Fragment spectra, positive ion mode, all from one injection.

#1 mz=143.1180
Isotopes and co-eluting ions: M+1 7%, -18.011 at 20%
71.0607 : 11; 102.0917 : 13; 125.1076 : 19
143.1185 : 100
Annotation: Ion formula C7H15N2O+; adduct and structure open. Confidence 0.99. Retention 22.3 min. CE 35.
Annotated peaks: 71.0607 C3H7N2+ loss of C4H8O | 102.0917 C5H12NO+ loss of C2H3N | 125.1076 C7H13N2+ loss of H2O | 143.1185 precursor

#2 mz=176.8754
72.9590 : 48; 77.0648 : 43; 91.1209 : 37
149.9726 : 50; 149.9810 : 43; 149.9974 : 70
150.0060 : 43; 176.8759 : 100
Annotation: Unknown. Retention 22.3 min. CE 35.

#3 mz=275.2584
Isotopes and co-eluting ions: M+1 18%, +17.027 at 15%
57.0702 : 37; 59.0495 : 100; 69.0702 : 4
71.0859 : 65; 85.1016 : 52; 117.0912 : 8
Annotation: Ion C16H35O3+, likely [M+H]+ of C16H34O3; structure open. Confidence 0.99. Retention 22.4 min. CE 35.
Annotated peaks: 57.0702 C4H9+ | 59.0495 C3H7O+ | 69.0702 C5H9+ | 71.0859 C5H11+ | 85.1016 C6H13+ loss of C10H22O3 | 117.0912 C6H13O2+ loss of C10H22O
Structure candidates for C16H34O3 [M+H]+, most likely first: 1-(1-decoxypropan-2-yloxy)propan-2-ol, CCCCCCCCCCOCC(C)OCC(C)O 0.11 | CC(C)CCCC(C)CCOCC(C)OCC(C)O (in silico) 0.08 | not listed 0.81

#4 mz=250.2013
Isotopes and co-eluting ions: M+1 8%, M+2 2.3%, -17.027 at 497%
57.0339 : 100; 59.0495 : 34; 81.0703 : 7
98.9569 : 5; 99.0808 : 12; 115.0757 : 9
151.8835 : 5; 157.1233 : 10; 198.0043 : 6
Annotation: Tentative composition C12H28NO4+. Confidence 0.67. Retention 22.3 min. CE 35.
Annotated peaks: 57.0339 C3H5O+ loss of C9H23NO3 | 59.0495 C3H7O+ loss of C9H21NO3 | 81.0703 C6H9+ loss of C6H19NO4 | 99.0808 C6H11O+ loss of C6H17NO3 | 115.0757 C6H11O2+ loss of C6H17NO2 | 157.1233 C9H17O2+ loss of C3H11NO2

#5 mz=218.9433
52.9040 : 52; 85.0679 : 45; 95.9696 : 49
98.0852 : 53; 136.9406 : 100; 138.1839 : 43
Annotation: Not annotated. Retention 22.4 min. CE 35.

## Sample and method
Source: Vibrio cholerae
MS platform: Thermo Fusion Orbitrap
Method: hilic pos
Strain: N16961 background
Genotype: wild type
Material: bacterial cells
This injection: sample source: Bacterial origin
Project: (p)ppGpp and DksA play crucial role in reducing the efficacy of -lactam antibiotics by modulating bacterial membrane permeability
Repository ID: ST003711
